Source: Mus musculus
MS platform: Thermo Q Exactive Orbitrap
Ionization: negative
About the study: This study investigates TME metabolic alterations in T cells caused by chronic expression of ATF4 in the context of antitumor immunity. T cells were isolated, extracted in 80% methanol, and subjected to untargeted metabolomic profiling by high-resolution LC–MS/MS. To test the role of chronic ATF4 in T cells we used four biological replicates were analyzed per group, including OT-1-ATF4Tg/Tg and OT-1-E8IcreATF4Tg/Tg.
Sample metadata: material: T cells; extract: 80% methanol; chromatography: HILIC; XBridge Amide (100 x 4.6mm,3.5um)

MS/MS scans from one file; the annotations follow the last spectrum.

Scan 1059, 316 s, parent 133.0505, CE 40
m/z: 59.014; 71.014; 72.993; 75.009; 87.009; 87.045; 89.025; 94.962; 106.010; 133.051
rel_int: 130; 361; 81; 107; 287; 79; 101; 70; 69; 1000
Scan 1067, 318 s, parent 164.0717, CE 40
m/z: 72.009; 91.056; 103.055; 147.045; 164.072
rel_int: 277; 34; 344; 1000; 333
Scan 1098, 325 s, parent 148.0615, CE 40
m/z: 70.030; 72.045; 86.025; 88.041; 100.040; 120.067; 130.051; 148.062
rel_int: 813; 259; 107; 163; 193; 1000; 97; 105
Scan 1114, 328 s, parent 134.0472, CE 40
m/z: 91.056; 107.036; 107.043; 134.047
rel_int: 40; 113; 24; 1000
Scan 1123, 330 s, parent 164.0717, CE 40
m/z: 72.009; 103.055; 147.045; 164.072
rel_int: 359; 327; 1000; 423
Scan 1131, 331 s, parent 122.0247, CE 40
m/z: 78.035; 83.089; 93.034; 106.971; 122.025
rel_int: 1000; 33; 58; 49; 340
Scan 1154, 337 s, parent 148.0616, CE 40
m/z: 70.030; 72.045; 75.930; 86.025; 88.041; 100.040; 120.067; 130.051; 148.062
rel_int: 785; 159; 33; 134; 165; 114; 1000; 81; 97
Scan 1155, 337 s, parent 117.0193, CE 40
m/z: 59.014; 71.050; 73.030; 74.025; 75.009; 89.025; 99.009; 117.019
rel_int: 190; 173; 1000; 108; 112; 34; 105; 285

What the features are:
1059 (133.0505): The ion is C5H9O4-. (p = 0.99).
Fragment ions: m/z 133.051 precursor; m/z 89.025 C3H5O3- (C2H4O lost); m/z 87.045 C4H7O2- (CH2O2 lost); m/z 87.009 C3H3O3- (C2H6O lost); m/z 75.009 C2H3O3- (C3H6O lost); m/z 72.993 C2HO3- (C3H8O lost); m/z 71.014 C3H3O2- (C2H6O2 lost); m/z 59.014 C2H3O2- (C3H6O2 lost)
1067 (164.0717): [M-H]- of C9H11NO2: Phenylalanine, NC(Cc1ccccc1)C(=O)O, or an isomer much like it. Likely class: Carboxylic acids and derivatives.
Fragment ions: m/z 164.072 precursor; m/z 147.045 C9H7O2- (NH3 lost); m/z 103.055 C8H7- (CH3NO2 lost); m/z 72.009 C2H2NO2- (C7H8 lost)
Chance of each structure for C9H11NO2 [M-H]-: Phenylalanine, NC(Cc1ccccc1)C(=O)O 48%; none of these 52%
1098 (148.0615): The ion is C5H10NO4-.
Fragment ions: m/z 148.062 precursor; m/z 130.051 C5H8NO3- (H2O lost); m/z 120.067 C4H10NO3- (CO lost); m/z 100.040 C4H6NO2- (CH4O2 lost); m/z 88.041 C3H6NO2- (C2H4O2 lost); m/z 86.025 C3H4NO2- (C2H6O2 lost); m/z 72.045 C3H6NO- (C2H4O3 lost); m/z 70.030 C3H4NO- (C2H6O3 lost)
1114 (134.0472): The ion is C5H4N5-.
Fragment ions: m/z 134.047 precursor; m/z 107.036 C4H3N4- (HCN lost)
1123 (164.0717): [M-H]- of C9H11NO2: Phenylalanine, NC(Cc1ccccc1)C(=O)O, or an isomer much like it. Likely class: Carboxylic acids and derivatives. (p = 0.95).
Fragment ions: m/z 164.072 precursor; m/z 147.045 C9H7O2- (NH3 lost); m/z 103.055 C8H7- (CH3NO2 lost); m/z 72.009 C2H2NO2- (C7H8 lost)
Chance of each structure for C9H11NO2 [M-H]-: Phenylalanine, NC(Cc1ccccc1)C(=O)O 48%; none of these 52%
1131 (122.0247): C6H4NO2-; most likely C6H5NO2 as [M-H]-. No structure assigned.
Fragment ions: m/z 122.025 precursor; m/z 78.035 C5H4N- (CO2 lost)
Chance of each structure for C6H5NO2 [M-H]-: nicotinic acid, O=C(O)c1cccnc1 41%; Isonicotinic acid, O=C(O)c1ccncc1 7%; none of these 52%
1154 (148.0616): The ion is C5H10NO4-.
Fragment ions: m/z 148.062 precursor; m/z 130.051 C5H8NO3- (H2O lost); m/z 120.067 C4H10NO3- (CO lost); m/z 100.040 C4H6NO2- (CH4O2 lost); m/z 88.041 C3H6NO2- (C2H4O2 lost); m/z 86.025 C3H4NO2- (C2H6O2 lost); m/z 72.045 C3H6NO- (C2H4O3 lost); m/z 70.030 C3H4NO- (C2H6O3 lost)
1155 (117.0193): The ion is C4H5O4-.
Fragment ions: m/z 117.019 precursor; m/z 99.009 C4H3O3- (H2O lost); m/z 75.009 C2H3O3- (C2H2O lost); m/z 73.030 C3H5O2- (CO2 lost); m/z 59.014 C2H3O2- (C2H2O2 lost)
